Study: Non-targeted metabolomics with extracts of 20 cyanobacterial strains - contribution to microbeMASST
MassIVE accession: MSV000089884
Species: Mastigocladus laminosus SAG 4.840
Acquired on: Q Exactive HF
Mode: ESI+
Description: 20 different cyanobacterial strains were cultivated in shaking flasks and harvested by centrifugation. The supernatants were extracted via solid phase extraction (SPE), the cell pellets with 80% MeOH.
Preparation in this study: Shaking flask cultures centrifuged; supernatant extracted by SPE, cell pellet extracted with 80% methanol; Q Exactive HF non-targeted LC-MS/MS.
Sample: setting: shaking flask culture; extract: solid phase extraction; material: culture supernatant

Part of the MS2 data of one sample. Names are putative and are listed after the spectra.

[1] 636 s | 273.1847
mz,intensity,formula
69.0705,80,C5H9+
105.0705,60,C8H9+ loss of C10H16O2
111.0807,59,C7H11O+ loss of C11H14O
119.0494,259,C8H7O+ loss of C10H18O
119.0858,73,C9H11+ loss of C9H14O2
133.1013,57,C10H13+ loss of C8H12O2
135.0806,73,C9H11O+ loss of C9H14O
157.1008,121,C12H13+ loss of C6H12O2
171.1168,160,C13H15+ loss of C5H10O2
175.1119,160,C12H15O+ loss of C6H10O
185.0964,128,C13H13O+ loss of C5H12O
189.1275,416,C13H17O+ loss of C5H8O
191.1432,113,C13H19O+ loss of C5H6O
197.1326,61,C15H17+ loss of C3H8O2
199.1118,66,C14H15O+ loss of C4H10O
213.1637,133,C16H21+ loss of C2H4O2
215.1431,84,C15H19O+ loss of C3H6O
231.1386,60,C15H19O2+ loss of C3H6
231.1742,339,C16H23O+ loss of C2H2O
237.1633,92,
255.1743,293,C18H23O+ loss of H2O
273.1852,999,C18H25O2+ (precursor)
[2] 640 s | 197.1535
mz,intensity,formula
55.0549,60,C4H7+ loss of C8H14O2
57.0705,614,C4H9+ loss of C8H12O2
67.0548,137,C5H7+ loss of C7H14O2
69.0704,65,C5H9+ loss of C7H12O2
71.0497,459,C4H7O+ loss of C8H14O
81.0704,173,C6H9+ loss of C6H12O2
83.0860,62,C6H11+ loss of C6H10O2
85.0652,33,
95.0859,300,C7H11+ loss of C5H10O2
109.1014,178,C8H13+ loss of C4H8O2
119.0859,33,
127.1118,149,C8H15O+ loss of C4H6O
161.1323,37,
169.1586,999,C11H21O+ loss of CO
[3] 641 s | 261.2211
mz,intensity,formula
67.0549,199,C5H7+ loss of C13H22O
69.0705,145,C5H9+ loss of C13H20O
79.0547,201,C6H7+ loss of C12H22O
81.0704,368,C6H9+ loss of C12H20O
93.0703,387,C7H9+ loss of C11H20O
95.0859,416,C7H11+ loss of C11H18O
107.0858,380,C8H11+ loss of C10H18O
109.1015,243,C8H13+ loss of C10H16O
119.0857,181,C9H11+ loss of C9H18O
121.1014,599,C9H13+ loss of C9H16O
133.1013,225,C10H13+ loss of C8H16O
135.1168,475,C10H15+ loss of C8H14O
145.1014,181,C11H13+ loss of C7H16O
147.1168,250,C11H15+ loss of C7H14O
149.1324,208,C11H17+ loss of C7H12O
159.1169,189,C12H15+ loss of C6H14O
161.1324,254,C12H17+ loss of C6H12O
173.1327,190,C13H17+ loss of C5H12O
187.1481,145,C14H19+ loss of C4H10O
203.1794,189,C15H23+ loss of C3H6O
243.2106,368,C18H27+ loss of H2O
261.2210,999,C18H29O+ (precursor)
[4] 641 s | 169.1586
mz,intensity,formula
55.0549,55,C4H7+ loss of C7H14O
57.0706,999,C4H9+ loss of C7H12O
67.0548,185,C5H7+ loss of C6H14O
69.0705,89,C5H9+ loss of C6H12O
71.0497,668,C4H7O+ loss of C7H14
81.0704,195,C6H9+ loss of C5H12O
83.0861,72,C6H11+ loss of C5H10O
85.0654,46,C5H9O+ loss of C6H12
95.0860,296,C7H11+ loss of C4H10O
109.1015,235,C8H13+ loss of C3H8O
111.0807,145,C7H11O+ loss of C4H10
123.1170,37,
127.1118,193,C8H15O+ loss of C3H6
169.1586,740,C11H21O+ (precursor)
[5] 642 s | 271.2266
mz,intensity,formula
55.0549,299,C4H7+
57.0705,484,C4H9+
67.0549,531,C5H7+
69.0705,860,C5H9+
71.0861,308,C5H11+
81.0705,999,C6H9+ loss of C10H22O3
83.0861,557,C6H11+ loss of C10H20O3
93.0704,213,C7H9+ loss of C9H22O3
95.0859,996,C7H11+ loss of C9H20O3
97.1014,342,C7H13+ loss of C9H18O3
105.0704,148,C8H9+ loss of C8H22O3
107.0860,201,C8H11+ loss of C8H20O3
109.1015,656,C8H13+ loss of C8H18O3
111.1172,153,C8H15+ loss of C8H16O3
119.0858,172,
121.1015,167,C9H13+ loss of C7H18O3
123.1170,330,C9H15+ loss of C7H16O3
133.1013,258,C10H13+ loss of C6H18O3
135.1171,154,C10H15+ loss of C6H16O3
137.1325,154,C10H17+ loss of C6H14O3
147.1172,197,
217.1953,210,C16H25+ loss of 3 H2O
[6] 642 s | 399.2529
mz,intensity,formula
85.0654,47,C5H9O+
183.0807,76,C13H11O+
184.0883,356,C13H12O+•
185.0597,37,
200.0831,355,C13H12O2+•
215.1067,999,C14H15O2+ loss of C11H20O2
[7] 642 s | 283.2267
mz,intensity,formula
55.0549,218,C4H7+
57.0706,216,C4H9+
67.0548,567,C5H7+
69.0705,395,C5H9+
71.0861,999,C5H11+
81.0705,614,C6H9+
83.0858,286,C6H11+
93.0703,280,C7H9+ loss of C10H22O3
95.0859,539,C7H11+ loss of C10H20O3
97.1016,308,C7H13+ loss of C10H18O3
99.0808,969,C6H11O+ loss of C11H20O2
107.0857,288,C8H11+ loss of C9H20O3
109.1015,363,C8H13+ loss of C9H18O3
121.1014,308,C9H13+ loss of C8H18O3
125.0961,180,C8H13O+ loss of C9H18O2
133.1013,358,C10H13+ loss of C7H18O3
135.1168,203,C10H15+ loss of C7H16O3
139.1118,186,C9H15O+ loss of C8H16O2
149.1320,252,C11H17+ loss of C6H14O3
247.2051,212,
265.2161,361,C17H29O2+ loss of H2O
268.9771,856,
[8] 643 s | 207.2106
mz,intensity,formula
55.0548,125,C4H7+ loss of C11H20
57.0706,48,C4H9+ loss of C11H18
67.0548,564,C5H7+ loss of C10H20
69.0705,320,C5H9+ loss of C10H18
79.0549,38,
81.0704,911,C6H9+ loss of C9H18
83.0861,173,C6H11+ loss of C9H16
93.0703,35,
95.0859,999,C7H11+ loss of C8H16
97.1015,66,C7H13+ loss of C8H14
109.1014,495,C8H13+ loss of C7H14
123.1171,172,C9H15+ loss of C6H12
137.1324,56,C10H17+ loss of C5H10
147.1171,33,
189.1631,44,
207.2102,51,C15H27+ (precursor)
[9] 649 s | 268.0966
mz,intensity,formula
67.0220,11,
184.1120,71,C13H14N+ loss of C3O3
212.1068,198,C14H14NO+ loss of C2O2
240.1018,15,C15H14NO2+ loss of CO
268.0965,999,C16H14NO3+ (precursor)
[10] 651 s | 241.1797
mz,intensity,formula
55.0550,329,C4H7+ loss of C10H18O3
57.0342,119,C3H5O+ loss of C11H20O2
57.0705,437,C4H9+ loss of C10H16O3
67.0548,344,C5H7+ loss of C9H18O3
69.0340,288,C4H5O+ loss of C10H20O2
69.0705,999,C5H9+ loss of C9H16O3
71.0861,434,C5H11+ loss of C9H14O3
79.0548,448,C6H7+ loss of C8H18O3
81.0704,481,C6H9+ loss of C8H16O3
83.0496,423,C5H7O+ loss of C9H18O2
83.0860,304,C6H11+ loss of C8H14O3
85.1016,207,C6H13+ loss of C8H12O3
93.0703,587,C7H9+ loss of C7H16O3
95.0859,465,C7H11+ loss of C7H14O3
97.0288,211,C5H5O2+ loss of C9H20O
97.0652,249,C6H9O+ loss of C8H16O2
107.0858,380,C8H11+ loss of C6H14O3
109.1015,223,C8H13+ loss of C6H12O3
121.1014,269,C9H13+ loss of C5H12O3
135.1169,338,C10H15+ loss of C4H10O3
195.1741,308,C13H23O+ loss of CH2O2
199.1692,719,C12H23O2+ loss of C2H2O
[11] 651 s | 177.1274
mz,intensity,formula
59.0498,64,C3H7O+ loss of C9H10
67.0547,51,C5H7+ loss of C7H10O
69.0704,103,C5H9+ loss of C7H8O
79.0550,72,C6H7+ loss of C6H10O
81.0704,99,C6H9+ loss of C6H8O
91.0546,49,C7H7+ loss of C5H10O
93.0703,163,C7H9+ loss of C5H8O
95.0861,128,C7H11+ loss of C5H6O
107.0859,193,C8H11+ loss of C4H6O
113.9639,53,
117.0701,74,C9H9+ loss of C3H8O
119.0859,84,C9H11+ loss of C3H6O
121.0651,75,C8H9O+ loss of C4H8
121.1013,289,C9H13+ loss of C3H4O
131.0858,79,C10H11+ loss of C2H6O
133.1009,120,C10H13+ loss of C2H4O
135.0806,76,C9H11O+ loss of C3H6
135.1169,233,C10H15+ loss of C2H2O
149.0962,57,C10H13O+ loss of C2H4
149.1328,53,C11H17+ loss of CO
159.1168,160,C12H15+ loss of H2O
177.1274,999,C12H17O+ (precursor)
[12] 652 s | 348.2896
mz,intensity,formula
57.0706,80,C4H9+
74.0970,999,C4H12N+
85.0653,42,C5H9O+
199.1484,30,
257.1896,101,
275.2004,121,C18H27O2+ loss of C4H11N
[13] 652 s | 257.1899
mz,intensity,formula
69.0705,130,C5H9+ loss of C13H16O
85.0654,92,C5H9O+ loss of C13H16
95.0860,159,C7H11+ loss of C11H14O
99.0809,91,C6H11O+ loss of C12H14
119.0859,66,C9H11+ loss of C9H14O
121.1010,59,C9H13+ loss of C9H12O
131.0857,126,C10H11+ loss of C8H14O
143.0856,68,C11H11+ loss of C7H14O
145.1011,74,C11H13+ loss of C7H12O
157.1014,135,C12H13+ loss of C6H12O
159.1169,118,C12H15+ loss of C6H10O
163.1113,75,C11H15O+ loss of C7H10
169.1010,63,C13H13+ loss of C5H12O
171.1168,81,C13H15+ loss of C5H10O
173.1325,432,C13H17+ loss of C5H8O
183.1168,186,C14H15+ loss of C4H10O
187.1116,471,C13H15O+ loss of C5H10
197.1328,76,C15H17+ loss of C3H8O
199.1482,337,C15H19+ loss of C3H6O
201.1275,172,C14H17O+ loss of C4H8
239.1793,173,C18H23+ loss of H2O
257.1899,999,C18H25O+ (precursor)
[14] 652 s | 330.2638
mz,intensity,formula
67.0549,245,C5H7+
70.0657,255,
74.0967,184,
81.0704,376,C6H9+
83.0860,176,C6H11+
88.0761,489,
95.0858,603,C7H11+
106.0864,373,
107.0859,188,C8H11+
109.1015,999,C8H13+
121.1011,236,C9H13+
123.1171,324,C9H15+
133.1011,239,C10H13+ loss of C8H23NO4
135.1167,513,C10H15+ loss of C8H21NO4
149.1325,203,C11H17+ loss of C7H19NO4
187.1331,456,C10H19O3+ loss of C8H17NO
218.9201,315,
249.2218,322,C17H29O+ loss of CH7NO3
277.2159,338,C18H29O2+ loss of 2 H2O + NH3
284.0935,205,
295.2269,369,C18H31O3+ loss of H2O + NH3
312.3263,373,
[15] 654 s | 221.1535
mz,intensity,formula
69.0704,50,C5H9+ loss of C9H12O2
83.0861,32,C6H11+ loss of C8H10O2
85.0289,44,C4H5O2+ loss of C10H16
91.0581,28,
95.0860,38,C7H11+ loss of C7H10O2
105.0702,33,C8H9+ loss of C6H12O2
107.0859,27,C8H11+ loss of C6H10O2
109.0651,29,C7H9O+ loss of C7H12O
119.0857,77,C9H11+ loss of C5H10O2
121.1013,40,C9H13+ loss of C5H8O2
123.0805,37,C8H11O+ loss of C6H10O
133.1012,180,C10H13+ loss of C4H8O2
135.1169,38,C10H15+ loss of C4H6O2
145.1011,36,C11H13+ loss of C3H8O2
151.0753,159,C9H11O2+ loss of C5H10
161.1323,483,C12H17+ loss of C2H4O2
165.0909,42,C10H13O2+ loss of C4H8
175.1479,35,C13H19+ loss of CH2O2
179.1429,62,C12H19O+ loss of C2H2O
185.1324,28,C14H17+ loss of 2 H2O
203.1430,40,C14H19O+ loss of H2O
221.1534,999,C14H21O2+ (precursor)
[16] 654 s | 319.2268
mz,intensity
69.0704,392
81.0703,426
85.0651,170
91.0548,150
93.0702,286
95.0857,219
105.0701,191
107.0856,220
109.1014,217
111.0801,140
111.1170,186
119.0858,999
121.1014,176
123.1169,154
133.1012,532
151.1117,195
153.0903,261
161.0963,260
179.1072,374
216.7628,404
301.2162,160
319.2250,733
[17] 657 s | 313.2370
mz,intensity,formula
57.0342,453,
57.0708,183,C4H9+
67.0547,428,C5H7+
69.0705,242,C5H9+
71.0863,152,C5H11+
81.0703,623,C6H9+
83.0861,133,C6H11+
93.0704,216,C7H9+
95.0860,516,C7H11+
97.1019,123,C7H13+
107.0859,273,C8H11+
109.1015,999,C8H13+
121.1013,388,C9H13+ loss of C9H20O4
123.1170,755,C9H15+ loss of C9H18O4
135.1168,221,C10H15+ loss of C8H18O4
137.0960,143,C9H13O+ loss of C9H20O3
139.1120,139,C9H15O+ loss of C9H18O3
147.1169,106,C11H15+ loss of C7H18O4
149.1326,133,C11H17+ loss of C7H16O4
159.1161,119,
231.2111,130,
277.2164,171,C18H29O2+ loss of 2 H2O
[18] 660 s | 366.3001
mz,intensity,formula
57.0707,128,C4H9+
74.0970,999,C4H12N+
95.0859,48,C7H11+
184.0002,32,
253.9838,38,
294.0916,43,
303.3177,50,
[19] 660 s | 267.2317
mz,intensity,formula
55.0549,303,C4H7+
57.0706,999,C4H9+
67.0548,389,C5H7+
69.0705,575,C5H9+ loss of C12H22O2
71.0861,326,C5H11+ loss of C12H20O2
81.0704,561,C6H9+ loss of C11H22O2
83.0860,508,C6H11+ loss of C11H20O2
93.0703,167,C7H9+ loss of C10H22O2
95.0860,567,C7H11+ loss of C10H20O2
97.1016,468,C7H13+ loss of C10H18O2
101.0237,613,
107.0858,184,C8H11+ loss of C9H20O2
109.1017,430,C8H13+ loss of C9H18O2
119.0857,384,C9H11+ loss of C8H20O2
123.1171,275,C9H15+ loss of C8H16O2
133.1014,472,C10H13+ loss of C7H18O2
137.0958,179,C9H13O+ loss of C8H18O
147.1164,173,
151.1118,259,C10H15O+ loss of C7H16O
179.1064,326,
193.1222,234,
197.1165,153,
[20] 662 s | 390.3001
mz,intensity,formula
57.0706,84,C4H9+
74.0970,999,
95.0858,46,C7H11+
105.0701,33,
133.1014,30,
135.0806,67,C9H11O+
171.1164,30,
175.1116,49,C12H15O+
189.1273,61,C13H17O+
191.1428,42,C13H19O+ loss of C11H21NO2
201.1273,58,C14H17O+ loss of C10H23NO2
203.1432,130,C14H19O+ loss of C10H21NO2
215.1433,40,
271.2049,180,
281.1901,87,
299.2004,367,
317.2112,292,C20H29O3+ loss of C4H11N
[21] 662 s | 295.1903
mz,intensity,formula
57.0706,999,C4H9+
69.0705,161,C5H9+
83.0861,574,C6H11+
85.0289,168,C4H5O2+
97.1016,161,C7H13+ loss of C10H14O4
101.0237,357,C4H5O3+ loss of C13H22O
109.1015,122,C8H13+ loss of C9H14O4
119.0858,161,C9H11+ loss of C8H16O4
123.0443,201,C7H7O2+ loss of C10H20O2
133.1013,314,C10H13+ loss of C7H14O4
137.0598,549,C8H9O2+ loss of C9H18O2
147.1169,135,C11H15+ loss of C6H12O4
151.1118,152,C10H15O+ loss of C7H12O3
165.0547,358,C9H9O3+ loss of C8H18O
175.1119,366,C12H15O+ loss of C5H12O3
179.1067,336,C11H15O2+ loss of C6H12O2
183.0652,269,C9H11O4+ loss of C8H16
193.1224,760,C12H17O2+ loss of C5H10O2
211.1328,155,C12H19O3+ loss of C5H8O
221.1173,349,C13H17O3+ loss of C4H10O
249.1849,219,C16H25O2+ loss of CH2O2
267.1955,245,C16H27O3+ loss of CO
[22] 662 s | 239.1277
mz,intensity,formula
57.0706,487,C4H9+ loss of C9H10O4
69.0705,345,C5H9+ loss of C8H10O4
85.0289,630,C4H5O2+ loss of C9H14O2
105.0703,92,C8H9+ loss of C5H10O4
107.0860,88,C8H11+ loss of C5H8O4
111.0808,83,C7H11O+ loss of C6H8O3
119.0857,165,C9H11+ loss of C4H8O4
123.0806,154,C8H11O+ loss of C5H8O3
133.1013,636,C10H13+ loss of C3H6O4
137.0598,599,C8H9O2+ loss of C5H10O2
147.1168,246,C11H15+ loss of C2H4O4
153.0546,786,C8H9O3+ loss of C5H10O
157.1011,106,C12H13+ loss of CH6O4
161.0961,102,C11H13O+ loss of C2H6O3
165.0546,999,C9H9O3+ loss of C4H10O
175.1118,284,C12H15O+ loss of CH2O2 + H2O
177.1273,215,C12H17O+ loss of CH2O3
179.1065,97,C11H15O2+ loss of C2H4O2
183.0653,263,C9H11O4+ loss of C4H8
193.1223,429,C12H17O2+ loss of CH2O2
203.1067,134,C13H15O2+ loss of 2 H2O
221.1173,443,C13H17O3+ loss of H2O
[23] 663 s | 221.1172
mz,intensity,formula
57.0705,413,C4H9+ loss of C9H8O3
69.0705,579,C5H9+ loss of C8H8O3
73.0474,238,
81.0705,170,C6H9+ loss of C7H8O3
85.0289,804,C4H5O2+ loss of C9H12O
91.0576,241,
105.0701,230,C8H9+ loss of C5H8O3
107.0858,188,C8H11+ loss of C5H6O3
119.0856,282,C9H11+ loss of C4H6O3
121.1016,167,C9H13+ loss of C4H4O3
123.0805,219,C8H11O+ loss of C5H6O2
133.1012,999,C10H13+ loss of C3H4O3
137.0597,275,C8H9O2+ loss of C5H8O
147.1167,450,C11H15+ loss of C2H2O3
153.0546,756,C8H9O3+ loss of C5H8
161.0959,204,C11H13O+ loss of C2H4O2
161.1325,209,
165.0546,359,C9H9O3+ loss of C4H8
175.1116,290,C12H15O+ loss of CH2O2
193.1219,313,C12H17O2+ loss of CO
203.1068,174,C13H15O2+ loss of H2O
221.1172,372,C13H17O3+ (precursor)
[24] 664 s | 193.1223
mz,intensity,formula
57.0704,94,C4H9+ loss of C8H8O2
67.0548,128,C5H7+ loss of C7H10O2
69.0706,77,C5H9+ loss of C7H8O2
81.0704,143,C6H9+ loss of C6H8O2
85.0289,148,C4H5O2+ loss of C8H12
91.0546,98,C7H7+ loss of C5H10O2
93.0702,87,C7H9+ loss of C5H8O2
95.0859,221,C7H11+ loss of C5H6O2
105.0702,297,C8H9+ loss of C4H8O2
107.0861,136,C8H11+ loss of C4H6O2
109.0651,80,C7H9O+ loss of C5H8O
109.1016,171,C8H13+ loss of C4H4O2
119.0857,215,C9H11+ loss of C3H6O2
123.1168,88,C9H15+ loss of C3H2O2
133.1013,999,C10H13+ loss of C2H4O2
137.0596,100,C8H9O2+ loss of C4H8
137.0960,84,C9H13O+ loss of C3H4O
147.1168,524,C11H15+ loss of CH2O2
151.1119,147,C10H15O+ loss of C2H2O
175.1122,128,C12H15O+ loss of H2O
175.1482,101,
193.1225,659,C12H17O2+ (precursor)
[25] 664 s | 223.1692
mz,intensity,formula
55.0549,50,C4H7+ loss of C10H16O2
57.0705,62,C4H9+ loss of C10H14O2
67.0547,36,
69.0705,130,C5H9+ loss of C9H14O2
79.0548,48,C6H7+ loss of C8H16O2
81.0704,201,C6H9+ loss of C8H14O2
83.0861,112,C6H11+ loss of C8H12O2
93.0703,149,C7H9+ loss of C7H14O2
95.0859,248,C7H11+ loss of C7H12O2
97.1017,44,C7H13+ loss of C7H10O2
107.0859,239,C8H11+ loss of C6H12O2
109.1015,82,C8H13+ loss of C6H10O2
121.1014,401,C9H13+ loss of C5H10O2
131.0856,43,
135.1169,106,C10H15+ loss of C4H8O2
145.1013,132,C11H13+ loss of C3H10O2
149.0961,69,C10H13O+ loss of C4H10O
149.1325,56,C11H17+ loss of C3H6O2
177.1638,999,C13H21+ loss of CH2O2
187.1480,232,C14H19+ loss of 2 H2O
205.1587,306,C14H21O+ loss of H2O
223.1689,177,C14H23O2+ (precursor)

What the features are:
1 (273.1847): Likely formula C18H24O2 ([M+H]+, ion C18H25O2+).
Candidates for C18H24O2 [M+H]+, with the chance of each: 4-oxo-beta-apo-13-carotenone, CC(=O)C=CC=C(C)C=CC1=C(C)C(=O)CCC1(C)C 30%; not listed 70%
2 (197.1535): Ion formula C12H21O2+; adduct and structure open.
3 (261.2211): Ion formula C18H29O+; adduct and structure open. Class: Fatty Acyls.
4 (169.1586): Ion formula C11H21O+; adduct and structure open. May be an in-source fragment.
5 (271.2266): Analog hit: 8-hydroxy-8-(3-octyloxiran-2-yl)octanoic acid | CCCCCCCCC1OC1C(O)CCCCCCC(=O)O | [M+H]+ | delta -44.0262 | -C2H4O. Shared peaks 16, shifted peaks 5. That gives C16H30O3 ([M+H]+). The scaffold is a hypothesis.
6 (399.2529): Ion formula probably C25H35O4+.
7 (283.2267): Likely formula C17H30O3 ([M+H]+, ion C17H31O3+).
8 (207.2106): Ion formula C15H27+; adduct and structure open.
9 (268.0966): Ion formula C16H14NO3+; adduct and structure open.
Candidates, with the chance of each: Coumarin 343, O=C(O)c1cc2cc3c4c(c2oc1=O)CCCN4CCC3 as [M+H-H2O]+ 30%; Cc1cc(=O)oc2c1c(=O)n1c3c(cccc23)CCC1 as [M+H]+ 4%; not listed 66%
10 (241.1797): Ion formula C14H25O3+; adduct and structure open.
Candidates for C14H26O4 [M+H-H2O]+, with the chance of each: CCCCCCCCCC(=O)CC(O)CC(=O)O (in silico) 10%; not listed 90%
11 (177.1274): Ion formula C12H17O+; adduct and structure open.
12 (348.2896): Ion formula C22H38NO2+; adduct and structure open.
13 (257.1899): Ion formula C18H25O+; adduct and structure open.
14 (330.2638): Ion formula C18H36NO4+; adduct and structure open.
15 (221.1535): Ion formula C14H21O2+; adduct and structure open.
16 (319.2268): Unassigned.
17 (313.2370): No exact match. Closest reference: FA 18:1;O2 ([M+H]+ 315.2530), shifted by -2.0157 (-H2). (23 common, 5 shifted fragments) Likely C18H32O4, observed as [M+H]+. Treat the relationship as a lead only.
18 (366.3001): Ion formula C22H40NO3+; adduct and structure open.
19 (267.2317): Ion formula C17H31O2+; adduct and structure open.
20 (390.3001): Ion formula C24H40NO3+; adduct and structure open.
21 (295.1903): Ion formula C17H27O4+; adduct and structure open.
Candidates for C17H26O4 [M+H]+, with the chance of each: CC(C)(C)C1=CC(O)(CCC(=O)O)C=C(C(C)(C)C)C1=O 14%; not listed 86%
22 (239.1277): Ion formula C13H19O4+; adduct and structure open.
23 (221.1172): Ion formula C13H17O3+; adduct and structure open. Possibly an in-source product of 21.
24 (193.1223): Ion formula C12H17O2+; adduct and structure open. Possibly an in-source product of 19.
25 (223.1692): Likely formula C14H22O2 ([M+H]+, ion C14H23O2+).
